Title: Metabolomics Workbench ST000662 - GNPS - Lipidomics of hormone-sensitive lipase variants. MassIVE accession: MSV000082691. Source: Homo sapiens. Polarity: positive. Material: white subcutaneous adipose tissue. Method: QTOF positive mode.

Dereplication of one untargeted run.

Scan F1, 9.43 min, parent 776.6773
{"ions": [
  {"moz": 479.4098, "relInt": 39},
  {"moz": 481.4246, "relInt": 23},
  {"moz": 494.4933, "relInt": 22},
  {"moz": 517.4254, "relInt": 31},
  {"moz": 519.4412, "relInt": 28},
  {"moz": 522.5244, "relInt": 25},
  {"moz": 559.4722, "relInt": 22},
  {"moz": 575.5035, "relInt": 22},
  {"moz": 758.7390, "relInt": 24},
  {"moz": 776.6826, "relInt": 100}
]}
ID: The ion is C48H90NO6+. Likely class: Glycerolipids.
Assigned peaks: 479.4098 C30H55O4+ | 481.4246 C30H57O4+ | 494.4933 C32H64NO2+ | 517.4254 C33H57O4+ | 519.4412 C33H59O4+ | 522.5244 C34H68NO2+ | 559.4722 C36H63O4+ | 575.5035 C37H67O4+ | 776.6826 C48H90NO6+ (precursor)

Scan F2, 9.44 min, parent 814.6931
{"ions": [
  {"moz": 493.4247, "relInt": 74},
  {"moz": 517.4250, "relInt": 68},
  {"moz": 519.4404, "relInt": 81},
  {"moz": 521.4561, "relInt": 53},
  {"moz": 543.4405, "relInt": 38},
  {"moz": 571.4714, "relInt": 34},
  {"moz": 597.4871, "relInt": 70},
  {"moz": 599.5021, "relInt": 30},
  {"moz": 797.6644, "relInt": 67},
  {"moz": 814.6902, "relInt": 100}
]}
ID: [M+NH4]+ of TG 48:5, C51H88O6 (rule-based lipid annotation).
Assigned peaks: 493.4247 C31H57O4+ | 517.4250 C33H57O4+ | 519.4404 C33H59O4+ | 521.4561 C33H61O4+ | 543.4405 C35H59O4+ | 571.4714 C37H63O4+ | 597.4871 C39H65O4+ | 599.5021 C39H67O4+ | 797.6644 C51H89O6+ | 814.6902 C51H92NO6+ (precursor)

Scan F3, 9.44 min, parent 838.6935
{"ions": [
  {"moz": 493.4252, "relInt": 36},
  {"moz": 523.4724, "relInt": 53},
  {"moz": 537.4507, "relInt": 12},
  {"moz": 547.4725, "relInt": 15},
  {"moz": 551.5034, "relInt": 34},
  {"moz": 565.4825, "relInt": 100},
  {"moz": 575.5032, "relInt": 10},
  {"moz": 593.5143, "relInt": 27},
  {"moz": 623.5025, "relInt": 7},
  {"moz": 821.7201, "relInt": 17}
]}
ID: Level 3: TG 50:7 | C53H88O6 | [M+NH4]+.
Assigned peaks: 493.4252 C31H57O4+ | 523.4724 C33H63O4+ | 537.4507 C33H61O5+ | 547.4725 C35H63O4+ | 551.5034 C35H67O4+ | 565.4825 C35H65O5+ | 575.5032 C37H67O4+ | 593.5143 C37H69O5+ | 623.5025 C41H67O4+

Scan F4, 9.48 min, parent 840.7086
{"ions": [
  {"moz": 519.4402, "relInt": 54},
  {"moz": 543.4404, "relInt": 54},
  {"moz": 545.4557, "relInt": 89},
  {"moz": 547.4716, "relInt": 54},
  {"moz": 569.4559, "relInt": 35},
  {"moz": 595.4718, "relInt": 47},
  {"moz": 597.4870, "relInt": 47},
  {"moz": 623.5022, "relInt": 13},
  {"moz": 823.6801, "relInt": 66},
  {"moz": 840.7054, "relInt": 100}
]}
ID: triacylglycerol; TG 50:6; C53H90O6; [M+NH4]+. Only the total of carbons and double bonds is known.
Assigned peaks: 519.4402 C33H59O4+ | 543.4404 C35H59O4+ | 545.4557 C35H61O4+ | 547.4716 C35H63O4+ | 569.4559 C37H61O4+ | 595.4718 C39H63O4+ | 597.4870 C39H65O4+ | 623.5022 C41H67O4+ | 823.6801 C53H91O6+ | 840.7054 C53H94NO6+ (precursor)

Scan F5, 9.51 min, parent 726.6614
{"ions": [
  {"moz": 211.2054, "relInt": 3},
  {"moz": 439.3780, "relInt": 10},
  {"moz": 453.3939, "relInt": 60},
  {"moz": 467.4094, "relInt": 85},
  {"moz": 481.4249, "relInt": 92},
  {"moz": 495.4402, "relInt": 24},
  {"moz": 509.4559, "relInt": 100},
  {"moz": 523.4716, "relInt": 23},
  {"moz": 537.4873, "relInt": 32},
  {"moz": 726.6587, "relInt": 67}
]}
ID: triacylglycerol; TG 41:0; C44H84O6; [M+NH4]+.
Assigned peaks: 439.3780 C27H51O4+ | 453.3939 C28H53O4+ | 467.4094 C29H55O4+ | 481.4249 C30H57O4+ | 495.4402 C31H59O4+ | 509.4559 C32H61O4+ | 523.4716 C33H63O4+ | 537.4873 C34H65O4+ | 726.6587 C44H88NO6+ (precursor)

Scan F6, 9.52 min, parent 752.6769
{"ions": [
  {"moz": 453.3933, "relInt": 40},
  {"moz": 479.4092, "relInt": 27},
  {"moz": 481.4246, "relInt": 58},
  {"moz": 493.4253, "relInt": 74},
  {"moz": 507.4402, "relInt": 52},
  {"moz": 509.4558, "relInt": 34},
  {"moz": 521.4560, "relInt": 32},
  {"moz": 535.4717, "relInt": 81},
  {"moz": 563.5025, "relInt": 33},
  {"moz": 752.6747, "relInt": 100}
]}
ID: [M+NH4]+ of TG 43:1, C46H86O6 (rule-based lipid annotation).
Assigned peaks: 453.3933 C28H53O4+ | 479.4092 C30H55O4+ | 481.4246 C30H57O4+ | 493.4253 C31H57O4+ | 507.4402 C32H59O4+ | 509.4558 C32H61O4+ | 521.4560 C33H61O4+ | 535.4717 C34H63O4+ | 563.5025 C36H67O4+ | 752.6747 C46H90NO6+ (precursor)

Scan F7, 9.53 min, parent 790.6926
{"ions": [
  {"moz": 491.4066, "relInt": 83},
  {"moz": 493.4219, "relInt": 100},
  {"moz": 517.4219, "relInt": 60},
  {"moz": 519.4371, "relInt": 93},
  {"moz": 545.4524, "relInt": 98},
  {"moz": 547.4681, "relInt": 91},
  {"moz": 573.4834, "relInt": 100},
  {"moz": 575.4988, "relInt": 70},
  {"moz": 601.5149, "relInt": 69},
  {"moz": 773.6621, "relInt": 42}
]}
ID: [M+NH4]+ of TG 46:3, C49H88O6 (rule-based lipid annotation). Sum composition; the individual chains are not resolved.
Assigned peaks: 773.6621 C49H89O6+

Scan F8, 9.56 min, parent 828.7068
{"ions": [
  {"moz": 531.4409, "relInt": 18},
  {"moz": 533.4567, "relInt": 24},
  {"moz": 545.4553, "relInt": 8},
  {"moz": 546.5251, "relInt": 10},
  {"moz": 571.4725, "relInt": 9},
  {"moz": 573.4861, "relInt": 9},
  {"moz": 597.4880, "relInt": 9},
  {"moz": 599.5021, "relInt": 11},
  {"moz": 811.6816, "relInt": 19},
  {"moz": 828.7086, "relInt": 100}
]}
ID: The ion is C52H94NO6+. Likely class: Glycerolipids.
Assigned peaks: 531.4409 C34H59O4+ | 533.4567 C34H61O4+ | 545.4553 C35H61O4+ | 546.5251 C36H68NO2+ | 571.4725 C37H63O4+ | 573.4861 C37H65O4+ | 597.4880 C39H65O4+ | 599.5021 C39H67O4+ | 811.6816 C52H91O6+ | 828.7086 C52H94NO6+ (precursor)

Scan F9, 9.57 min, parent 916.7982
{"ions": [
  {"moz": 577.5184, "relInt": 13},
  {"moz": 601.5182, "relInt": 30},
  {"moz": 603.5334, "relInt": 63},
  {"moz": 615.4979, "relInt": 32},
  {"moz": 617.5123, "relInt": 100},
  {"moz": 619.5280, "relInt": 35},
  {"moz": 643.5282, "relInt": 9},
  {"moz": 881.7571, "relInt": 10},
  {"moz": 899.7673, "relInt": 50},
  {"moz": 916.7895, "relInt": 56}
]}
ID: C57H102O7, [M+NH4]+: TG 54:4;O or an isomer (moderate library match). Compound class: triacylglycerol.
Assigned peaks: 603.5334 C39H71O4+ | 617.5123 C39H69O5+ | 899.7673 C57H103O7+ | 916.7895 C57H106NO7+ (precursor)

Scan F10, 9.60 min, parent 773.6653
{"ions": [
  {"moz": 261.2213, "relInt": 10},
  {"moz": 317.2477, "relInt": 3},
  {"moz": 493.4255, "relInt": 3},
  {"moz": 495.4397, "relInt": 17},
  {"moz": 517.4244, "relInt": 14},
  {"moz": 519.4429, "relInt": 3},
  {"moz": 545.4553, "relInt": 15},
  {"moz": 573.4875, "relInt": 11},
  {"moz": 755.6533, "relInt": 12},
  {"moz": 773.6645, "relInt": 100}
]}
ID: Ion C49H89O6+, likely [M+H]+ of C49H88O6; structure open.
Assigned peaks: 261.2213 C18H29O+ | 317.2477 C21H33O2+ | 493.4255 C31H57O4+ | 495.4397 C31H59O4+ | 517.4244 C33H57O4+ | 519.4429 C33H59O4+ | 545.4553 C35H61O4+ | 573.4875 C37H65O4+ | 755.6533 C49H87O5+ | 773.6645 C49H89O6+ (precursor)

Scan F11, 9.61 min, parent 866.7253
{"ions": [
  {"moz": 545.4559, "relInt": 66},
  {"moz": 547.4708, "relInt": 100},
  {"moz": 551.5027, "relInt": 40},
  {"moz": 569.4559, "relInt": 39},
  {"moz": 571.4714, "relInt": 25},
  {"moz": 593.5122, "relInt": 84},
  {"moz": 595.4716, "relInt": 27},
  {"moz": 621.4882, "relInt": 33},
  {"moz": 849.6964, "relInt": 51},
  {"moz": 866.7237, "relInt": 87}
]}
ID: [M+NH4]+ of TG 52:7, C55H92O6 (rule-based lipid annotation). Only the total of carbons and double bonds is known.
Assigned peaks: 545.4559 C35H61O4+ | 547.4708 C35H63O4+ | 551.5027 C35H67O4+ | 569.4559 C37H61O4+ | 571.4714 C37H63O4+ | 593.5122 C37H69O5+ | 595.4716 C39H63O4+ | 621.4882 C41H65O4+ | 849.6964 C55H93O6+ | 866.7237 C55H96NO6+ (precursor)

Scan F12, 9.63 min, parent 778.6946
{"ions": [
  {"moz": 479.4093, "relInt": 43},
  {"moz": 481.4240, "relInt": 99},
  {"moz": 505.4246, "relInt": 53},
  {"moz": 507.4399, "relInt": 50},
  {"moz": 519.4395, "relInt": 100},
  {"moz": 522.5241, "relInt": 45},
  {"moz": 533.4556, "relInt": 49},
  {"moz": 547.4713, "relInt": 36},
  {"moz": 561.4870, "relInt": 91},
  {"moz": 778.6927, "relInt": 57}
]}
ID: The ion is C48H92NO6+. Likely class: Glycerolipids.
Assigned peaks: 479.4093 C30H55O4+ | 481.4240 C30H57O4+ | 505.4246 C32H57O4+ | 507.4399 C32H59O4+ | 519.4395 C33H59O4+ | 522.5241 C34H68NO2+ | 533.4556 C34H61O4+ | 547.4713 C35H63O4+ | 561.4870 C36H65O4+ | 778.6927 C48H92NO6+ (precursor)

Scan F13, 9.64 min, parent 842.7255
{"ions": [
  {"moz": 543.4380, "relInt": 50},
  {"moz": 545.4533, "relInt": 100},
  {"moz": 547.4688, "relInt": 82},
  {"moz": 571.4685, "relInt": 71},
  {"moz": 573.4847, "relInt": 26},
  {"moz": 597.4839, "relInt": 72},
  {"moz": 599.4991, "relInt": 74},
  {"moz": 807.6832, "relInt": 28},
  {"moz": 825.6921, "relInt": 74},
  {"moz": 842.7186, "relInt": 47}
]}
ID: Level 3: TG 50:5 | C53H92O6 | [M+NH4]+. Sum composition; the individual chains are not resolved.
Assigned peaks: 543.4380 C35H59O4+ | 573.4847 C37H65O4+ | 807.6832 C53H91O5+ | 825.6921 C53H93O6+ | 842.7186 C53H96NO6+ (precursor)

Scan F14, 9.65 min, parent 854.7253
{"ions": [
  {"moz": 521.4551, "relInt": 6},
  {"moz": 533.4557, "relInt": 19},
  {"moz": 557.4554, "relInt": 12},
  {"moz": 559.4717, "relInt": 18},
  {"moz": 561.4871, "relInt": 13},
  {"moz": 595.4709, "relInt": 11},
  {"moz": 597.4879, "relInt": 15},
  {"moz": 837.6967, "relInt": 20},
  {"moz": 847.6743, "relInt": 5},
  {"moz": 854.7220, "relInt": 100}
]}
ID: triacylglycerol; TG 51:6; C54H92O6; [M+NH4]+. Sum composition; the individual chains are not resolved.
Assigned peaks: 521.4551 C33H61O4+ | 533.4557 C34H61O4+ | 557.4554 C36H61O4+ | 559.4717 C36H63O4+ | 561.4871 C36H65O4+ | 595.4709 C39H63O4+ | 597.4879 C39H65O4+ | 837.6967 C54H93O6+ | 854.7220 C54H96NO6+ (precursor)

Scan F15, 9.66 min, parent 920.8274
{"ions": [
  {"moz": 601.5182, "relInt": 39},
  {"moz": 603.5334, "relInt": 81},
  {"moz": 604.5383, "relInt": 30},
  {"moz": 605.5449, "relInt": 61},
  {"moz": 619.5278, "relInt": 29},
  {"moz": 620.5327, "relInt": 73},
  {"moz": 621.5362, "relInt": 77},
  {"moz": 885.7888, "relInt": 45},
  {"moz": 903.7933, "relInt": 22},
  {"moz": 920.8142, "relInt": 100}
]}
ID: The ion is C57H110NO7+. Likely class: Glycerolipids.
Assigned peaks: 603.5334 C39H71O4+ | 619.5278 C39H71O5+ | 621.5362 C38H71NO5+• | 885.7888 C57H105O6+

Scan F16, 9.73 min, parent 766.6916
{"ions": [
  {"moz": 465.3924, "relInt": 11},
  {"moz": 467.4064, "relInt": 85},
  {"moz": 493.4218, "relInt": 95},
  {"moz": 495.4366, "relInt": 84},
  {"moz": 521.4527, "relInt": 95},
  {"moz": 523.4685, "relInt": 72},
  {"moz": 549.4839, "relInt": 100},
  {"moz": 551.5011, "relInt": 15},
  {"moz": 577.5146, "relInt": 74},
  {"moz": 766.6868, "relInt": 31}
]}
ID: Level 3: TG 44:1 | C47H88O6 | [M+NH4]+.
Assigned peaks: 465.3924 C29H53O4+ | 551.5011 C35H67O4+ | 766.6868 C47H92NO6+ (precursor)

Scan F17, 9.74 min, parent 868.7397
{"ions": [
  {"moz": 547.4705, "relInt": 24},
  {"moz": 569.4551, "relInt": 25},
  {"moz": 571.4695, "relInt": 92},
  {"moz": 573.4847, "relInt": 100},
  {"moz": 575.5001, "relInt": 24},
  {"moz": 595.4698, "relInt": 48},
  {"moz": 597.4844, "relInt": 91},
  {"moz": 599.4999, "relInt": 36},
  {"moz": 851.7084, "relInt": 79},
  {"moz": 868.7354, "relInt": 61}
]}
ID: Lipid: TG 52:6 (C55H94O6, [M+NH4]+).
Assigned peaks: 547.4705 C35H63O4+ | 569.4551 C37H61O4+ | 571.4695 C37H63O4+ | 573.4847 C37H65O4+ | 595.4698 C39H63O4+ | 851.7084 C55H95O6+ | 868.7354 C55H98NO6+ (precursor)

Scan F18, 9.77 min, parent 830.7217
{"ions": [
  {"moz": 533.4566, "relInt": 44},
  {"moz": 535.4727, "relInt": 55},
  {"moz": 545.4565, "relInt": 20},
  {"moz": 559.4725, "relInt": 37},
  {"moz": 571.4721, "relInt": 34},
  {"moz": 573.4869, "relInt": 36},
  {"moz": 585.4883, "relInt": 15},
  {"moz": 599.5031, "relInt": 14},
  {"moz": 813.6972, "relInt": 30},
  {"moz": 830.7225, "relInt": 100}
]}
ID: Lipid: TG 49:4 (C52H92O6, [M+NH4]+).
Assigned peaks: 533.4566 C34H61O4+ | 535.4727 C34H63O4+ | 545.4565 C35H61O4+ | 559.4725 C36H63O4+ | 571.4721 C37H63O4+ | 573.4869 C37H65O4+ | 585.4883 C38H65O4+ | 599.5031 C39H67O4+ | 813.6972 C52H93O6+ | 830.7225 C52H96NO6+ (precursor)

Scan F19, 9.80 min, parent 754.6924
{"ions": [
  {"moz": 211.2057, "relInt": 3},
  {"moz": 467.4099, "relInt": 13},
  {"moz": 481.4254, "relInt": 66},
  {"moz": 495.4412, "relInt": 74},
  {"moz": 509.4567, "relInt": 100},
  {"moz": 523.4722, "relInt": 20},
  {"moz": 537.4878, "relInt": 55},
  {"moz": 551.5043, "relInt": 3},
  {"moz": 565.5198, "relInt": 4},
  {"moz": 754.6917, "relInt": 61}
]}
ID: triacylglycerol; TG 43:0; C46H88O6; [M+NH4]+.
Assigned peaks: 467.4099 C29H55O4+ | 481.4254 C30H57O4+ | 495.4412 C31H59O4+ | 509.4567 C32H61O4+ | 523.4722 C33H63O4+ | 537.4878 C34H65O4+ | 565.5198 C36H69O4+ | 754.6917 C46H92NO6+ (precursor)

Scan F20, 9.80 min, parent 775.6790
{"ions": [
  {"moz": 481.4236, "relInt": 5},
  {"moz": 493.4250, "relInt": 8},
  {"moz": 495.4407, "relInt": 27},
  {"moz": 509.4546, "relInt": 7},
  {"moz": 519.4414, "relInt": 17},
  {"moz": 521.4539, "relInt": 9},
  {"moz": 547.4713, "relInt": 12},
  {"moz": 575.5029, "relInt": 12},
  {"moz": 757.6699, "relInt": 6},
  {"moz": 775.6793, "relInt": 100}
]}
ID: Ion C49H91O6+, likely [M+H]+ of C49H90O6; structure open.
Assigned peaks: 481.4236 C30H57O4+ | 493.4250 C31H57O4+ | 495.4407 C31H59O4+ | 509.4546 C32H61O4+ | 519.4414 C33H59O4+ | 521.4539 C33H61O4+ | 547.4713 C35H63O4+ | 575.5029 C37H67O4+ | 757.6699 C49H89O5+ | 775.6793 C49H91O6+ (precursor)

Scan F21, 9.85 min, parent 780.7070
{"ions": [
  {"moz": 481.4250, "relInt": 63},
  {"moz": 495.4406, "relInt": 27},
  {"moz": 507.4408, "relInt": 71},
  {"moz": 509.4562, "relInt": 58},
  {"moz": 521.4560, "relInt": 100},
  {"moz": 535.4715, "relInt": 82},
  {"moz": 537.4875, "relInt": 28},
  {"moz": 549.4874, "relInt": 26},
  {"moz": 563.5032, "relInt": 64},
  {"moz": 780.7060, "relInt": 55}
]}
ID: triacylglycerol; TG 45:1; C48H90O6; [M+NH4]+.
Assigned peaks: 481.4250 C30H57O4+ | 495.4406 C31H59O4+ | 507.4408 C32H59O4+ | 509.4562 C32H61O4+ | 521.4560 C33H61O4+ | 535.4715 C34H63O4+ | 537.4875 C34H65O4+ | 549.4874 C35H65O4+ | 563.5032 C36H67O4+ | 780.7060 C48H94NO6+ (precursor)

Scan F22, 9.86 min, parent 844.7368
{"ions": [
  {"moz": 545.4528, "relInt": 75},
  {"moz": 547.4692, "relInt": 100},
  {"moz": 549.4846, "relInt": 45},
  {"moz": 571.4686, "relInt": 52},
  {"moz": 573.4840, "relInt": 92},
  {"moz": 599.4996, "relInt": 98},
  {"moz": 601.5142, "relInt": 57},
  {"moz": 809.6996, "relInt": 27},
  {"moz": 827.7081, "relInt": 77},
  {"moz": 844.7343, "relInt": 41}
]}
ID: [M+NH4]+ of TG 50:4, C53H94O6 (rule-based lipid annotation).
Assigned peaks: 547.4692 C35H63O4+ | 809.6996 C53H93O5+ | 827.7081 C53H95O6+ | 844.7343 C53H98NO6+ (precursor)

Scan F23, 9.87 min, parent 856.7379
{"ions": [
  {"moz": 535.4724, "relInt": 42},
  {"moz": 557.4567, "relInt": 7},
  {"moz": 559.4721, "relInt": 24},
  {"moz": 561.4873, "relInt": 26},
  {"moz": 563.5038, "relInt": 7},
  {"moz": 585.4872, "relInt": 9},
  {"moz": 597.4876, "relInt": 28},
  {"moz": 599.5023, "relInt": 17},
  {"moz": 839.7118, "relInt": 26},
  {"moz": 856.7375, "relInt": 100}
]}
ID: [M+NH4]+ of TG 51:5, C54H94O6 (rule-based lipid annotation).
Assigned peaks: 535.4724 C34H63O4+ | 557.4567 C36H61O4+ | 559.4721 C36H63O4+ | 561.4873 C36H65O4+ | 563.5038 C36H67O4+ | 585.4872 C38H65O4+ | 597.4876 C39H65O4+ | 599.5023 C39H67O4+ | 839.7118 C54H95O6+ | 856.7375 C54H98NO6+ (precursor)

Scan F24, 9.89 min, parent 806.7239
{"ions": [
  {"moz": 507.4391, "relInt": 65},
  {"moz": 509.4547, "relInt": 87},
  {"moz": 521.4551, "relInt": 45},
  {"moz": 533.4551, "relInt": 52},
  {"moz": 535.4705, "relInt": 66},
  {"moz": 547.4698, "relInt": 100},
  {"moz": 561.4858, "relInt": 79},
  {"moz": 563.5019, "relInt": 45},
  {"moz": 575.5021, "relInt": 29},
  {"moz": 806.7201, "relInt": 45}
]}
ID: [M+NH4]+ of TG 47:2, C50H92O6 (rule-based lipid annotation).
Assigned peaks: 507.4391 C32H59O4+ | 509.4547 C32H61O4+ | 521.4551 C33H61O4+ | 533.4551 C34H61O4+ | 535.4705 C34H63O4+ | 547.4698 C35H63O4+ | 561.4858 C36H65O4+ | 563.5019 C36H67O4+ | 575.5021 C37H67O4+ | 806.7201 C50H96NO6+ (precursor)

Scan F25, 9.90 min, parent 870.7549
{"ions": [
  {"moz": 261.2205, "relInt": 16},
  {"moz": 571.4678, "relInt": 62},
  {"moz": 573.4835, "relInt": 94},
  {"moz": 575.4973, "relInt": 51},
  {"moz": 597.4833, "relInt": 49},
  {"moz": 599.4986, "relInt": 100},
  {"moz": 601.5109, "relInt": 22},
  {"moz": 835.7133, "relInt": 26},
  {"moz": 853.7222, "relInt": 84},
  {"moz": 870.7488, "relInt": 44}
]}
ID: Formula only (level 4): ion C55H100NO6+; adduct uncertain.
Assigned peaks: 261.2205 C18H29O+ | 601.5109 C38H67NO4+• | 835.7133 C55H95O5+ | 870.7488 C55H100NO6+ (precursor)

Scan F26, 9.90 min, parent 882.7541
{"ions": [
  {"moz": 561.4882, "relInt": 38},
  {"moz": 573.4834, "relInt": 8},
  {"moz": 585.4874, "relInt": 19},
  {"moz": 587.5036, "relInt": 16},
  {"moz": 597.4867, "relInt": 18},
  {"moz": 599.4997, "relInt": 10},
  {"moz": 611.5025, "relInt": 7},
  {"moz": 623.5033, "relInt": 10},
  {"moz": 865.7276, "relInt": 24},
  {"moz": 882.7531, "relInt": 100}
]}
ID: [M+NH4]+ of TG 53:6, C56H96O6 (rule-based lipid annotation).
Assigned peaks: 561.4882 C36H65O4+ | 585.4874 C38H65O4+ | 587.5036 C38H67O4+ | 597.4867 C39H65O4+ | 611.5025 C40H67O4+ | 623.5033 C41H67O4+ | 865.7276 C56H97O6+ | 882.7531 C56H100NO6+ (precursor)

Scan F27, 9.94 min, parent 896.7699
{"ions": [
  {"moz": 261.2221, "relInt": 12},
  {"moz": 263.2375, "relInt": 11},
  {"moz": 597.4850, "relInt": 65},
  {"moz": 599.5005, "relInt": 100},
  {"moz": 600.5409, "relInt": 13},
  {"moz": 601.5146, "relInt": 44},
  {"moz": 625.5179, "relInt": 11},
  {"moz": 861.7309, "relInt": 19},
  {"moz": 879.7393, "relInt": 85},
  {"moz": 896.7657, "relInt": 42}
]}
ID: Level 3: TG 54:6 | C57H98O6 | [M+NH4]+. Only the total of carbons and double bonds is known.
Assigned peaks: 261.2221 C18H29O+ | 263.2375 C18H31O+ | 597.4850 C39H65O4+ | 599.5005 C39H67O4+ | 625.5179 C41H69O4+ | 861.7309 C57H97O5+ | 879.7393 C57H99O6+ | 896.7657 C57H102NO6+ (precursor)

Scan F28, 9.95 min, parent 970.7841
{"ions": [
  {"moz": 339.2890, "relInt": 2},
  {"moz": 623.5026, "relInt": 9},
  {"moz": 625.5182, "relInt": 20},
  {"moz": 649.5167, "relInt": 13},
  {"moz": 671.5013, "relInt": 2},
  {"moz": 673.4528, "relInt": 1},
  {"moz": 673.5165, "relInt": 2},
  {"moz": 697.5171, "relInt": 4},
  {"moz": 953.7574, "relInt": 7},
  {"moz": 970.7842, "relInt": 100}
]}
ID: [M+NH4]+ of TG 60:11, C63H100O6 (rule-based lipid annotation).
Assigned peaks: 339.2890 C21H39O3+ | 623.5026 C41H67O4+ | 625.5182 C41H69O4+ | 649.5167 C43H69O4+ | 671.5013 C45H67O4+ | 673.5165 C45H69O4+ | 697.5171 C47H69O4+ | 953.7574 C63H101O6+ | 970.7842 C63H104NO6+ (precursor)

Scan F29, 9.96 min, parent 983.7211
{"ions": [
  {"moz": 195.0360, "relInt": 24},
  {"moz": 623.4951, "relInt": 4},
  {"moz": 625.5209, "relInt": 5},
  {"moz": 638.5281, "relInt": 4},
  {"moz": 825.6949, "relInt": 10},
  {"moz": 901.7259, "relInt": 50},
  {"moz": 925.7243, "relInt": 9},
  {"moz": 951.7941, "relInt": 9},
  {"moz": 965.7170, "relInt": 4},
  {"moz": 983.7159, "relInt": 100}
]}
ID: Not annotated.

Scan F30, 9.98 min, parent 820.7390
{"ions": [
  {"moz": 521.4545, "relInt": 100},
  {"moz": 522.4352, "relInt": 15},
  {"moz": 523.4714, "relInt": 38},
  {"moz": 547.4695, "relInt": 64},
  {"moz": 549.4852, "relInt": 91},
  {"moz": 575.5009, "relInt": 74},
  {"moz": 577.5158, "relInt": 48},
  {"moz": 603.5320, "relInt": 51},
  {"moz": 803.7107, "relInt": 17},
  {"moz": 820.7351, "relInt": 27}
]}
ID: Level 3: TG 48:2 | C51H94O6 | [M+NH4]+.
Assigned peaks: 521.4545 C33H61O4+ | 523.4714 C33H63O4+ | 547.4695 C35H63O4+ | 549.4852 C35H65O4+ | 575.5009 C37H67O4+ | 577.5158 C37H69O4+ | 603.5320 C39H71O4+ | 803.7107 C51H95O6+ | 820.7351 C51H98NO6+ (precursor)

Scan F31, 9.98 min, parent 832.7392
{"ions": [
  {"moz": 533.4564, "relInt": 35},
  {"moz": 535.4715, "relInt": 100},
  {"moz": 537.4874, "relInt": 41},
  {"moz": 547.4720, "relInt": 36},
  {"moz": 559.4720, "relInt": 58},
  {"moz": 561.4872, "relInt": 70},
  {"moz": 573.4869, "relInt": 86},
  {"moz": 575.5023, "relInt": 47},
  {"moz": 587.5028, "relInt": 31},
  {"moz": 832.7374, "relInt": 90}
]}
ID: Level 3: TG 49:3 | C52H94O6 | [M+NH4]+.
Assigned peaks: 533.4564 C34H61O4+ | 535.4715 C34H63O4+ | 537.4874 C34H65O4+ | 547.4720 C35H63O4+ | 559.4720 C36H63O4+ | 561.4872 C36H65O4+ | 573.4869 C37H65O4+ | 575.5023 C37H67O4+ | 587.5028 C38H67O4+ | 832.7374 C52H98NO6+ (precursor)

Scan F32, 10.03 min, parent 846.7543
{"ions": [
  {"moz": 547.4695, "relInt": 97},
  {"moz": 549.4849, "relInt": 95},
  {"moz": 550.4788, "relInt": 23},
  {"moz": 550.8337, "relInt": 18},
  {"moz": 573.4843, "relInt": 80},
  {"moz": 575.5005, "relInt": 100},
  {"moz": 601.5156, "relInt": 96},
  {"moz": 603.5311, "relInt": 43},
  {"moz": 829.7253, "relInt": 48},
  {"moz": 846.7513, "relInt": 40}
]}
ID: triacylglycerol; TG 50:3; C53H96O6; [M+NH4]+.
Assigned peaks: 547.4695 C35H63O4+ | 549.4849 C35H65O4+ | 575.5005 C37H67O4+ | 829.7253 C53H97O6+ | 846.7513 C53H100NO6+ (precursor)

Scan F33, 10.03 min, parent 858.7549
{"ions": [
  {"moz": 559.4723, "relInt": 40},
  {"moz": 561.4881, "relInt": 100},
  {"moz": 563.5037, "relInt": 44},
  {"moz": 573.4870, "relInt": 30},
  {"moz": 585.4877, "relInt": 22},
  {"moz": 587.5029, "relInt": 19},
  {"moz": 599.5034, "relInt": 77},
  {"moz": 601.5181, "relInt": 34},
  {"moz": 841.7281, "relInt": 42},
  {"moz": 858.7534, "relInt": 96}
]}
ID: Level 3: TG 51:4 | C54H96O6 | [M+NH4]+. Sum composition; the individual chains are not resolved.
Assigned peaks: 559.4723 C36H63O4+ | 561.4881 C36H65O4+ | 563.5037 C36H67O4+ | 573.4870 C37H65O4+ | 585.4877 C38H65O4+ | 587.5029 C38H67O4+ | 599.5034 C39H67O4+ | 601.5181 C39H69O4+ | 841.7281 C54H97O6+ | 858.7534 C54H100NO6+ (precursor)

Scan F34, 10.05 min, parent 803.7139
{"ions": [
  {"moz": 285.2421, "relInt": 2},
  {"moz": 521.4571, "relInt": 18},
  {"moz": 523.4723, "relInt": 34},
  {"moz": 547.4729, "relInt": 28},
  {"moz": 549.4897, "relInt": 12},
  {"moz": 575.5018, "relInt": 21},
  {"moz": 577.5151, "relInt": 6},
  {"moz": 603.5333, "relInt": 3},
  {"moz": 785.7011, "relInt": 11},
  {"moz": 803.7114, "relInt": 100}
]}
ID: Tentative composition C51H95O6+.
Assigned peaks: 285.2421 C17H33O3+ | 521.4571 C33H61O4+ | 523.4723 C33H63O4+ | 547.4729 C35H63O4+ | 549.4897 C35H65O4+ | 575.5018 C37H67O4+ | 603.5333 C39H71O4+ | 785.7011 C51H93O5+ | 803.7114 C51H95O6+ (precursor)

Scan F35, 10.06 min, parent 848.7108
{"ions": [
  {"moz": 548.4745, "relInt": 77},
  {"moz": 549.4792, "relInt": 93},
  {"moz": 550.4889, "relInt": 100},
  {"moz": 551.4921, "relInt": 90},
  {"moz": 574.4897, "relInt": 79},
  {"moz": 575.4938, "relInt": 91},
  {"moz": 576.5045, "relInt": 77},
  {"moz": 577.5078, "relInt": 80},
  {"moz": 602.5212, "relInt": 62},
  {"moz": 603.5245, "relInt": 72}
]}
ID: No confident match or formula.

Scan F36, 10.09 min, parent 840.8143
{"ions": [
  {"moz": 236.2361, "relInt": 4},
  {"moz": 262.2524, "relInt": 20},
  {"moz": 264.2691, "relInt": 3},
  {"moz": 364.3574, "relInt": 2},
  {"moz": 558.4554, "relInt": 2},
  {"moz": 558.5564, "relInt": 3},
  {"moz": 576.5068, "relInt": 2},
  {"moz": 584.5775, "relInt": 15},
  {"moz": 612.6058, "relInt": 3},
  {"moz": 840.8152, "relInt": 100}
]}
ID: No annotation.

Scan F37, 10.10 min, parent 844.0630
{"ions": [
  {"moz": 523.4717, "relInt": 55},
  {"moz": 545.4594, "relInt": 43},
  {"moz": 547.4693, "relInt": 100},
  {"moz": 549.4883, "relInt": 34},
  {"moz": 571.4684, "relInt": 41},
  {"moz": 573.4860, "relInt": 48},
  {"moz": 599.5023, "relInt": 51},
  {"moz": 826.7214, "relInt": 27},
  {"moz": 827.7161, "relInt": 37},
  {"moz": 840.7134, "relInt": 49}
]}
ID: Unknown.

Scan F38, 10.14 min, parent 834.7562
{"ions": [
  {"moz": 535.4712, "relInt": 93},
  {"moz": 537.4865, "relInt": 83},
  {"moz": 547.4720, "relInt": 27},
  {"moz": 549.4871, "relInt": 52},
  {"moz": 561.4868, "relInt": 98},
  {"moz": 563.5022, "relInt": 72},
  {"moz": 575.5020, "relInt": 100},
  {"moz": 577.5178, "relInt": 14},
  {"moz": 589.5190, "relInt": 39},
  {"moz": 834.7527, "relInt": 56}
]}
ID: Lipid: TG 49:2 (C52H96O6, [M+NH4]+).
Assigned peaks: 535.4712 C34H63O4+ | 537.4865 C34H65O4+ | 547.4720 C35H63O4+ | 549.4871 C35H65O4+ | 561.4868 C36H65O4+ | 563.5022 C36H67O4+ | 575.5020 C37H67O4+ | 577.5178 C37H69O4+ | 589.5190 C38H69O4+ | 834.7527 C52H100NO6+ (precursor)
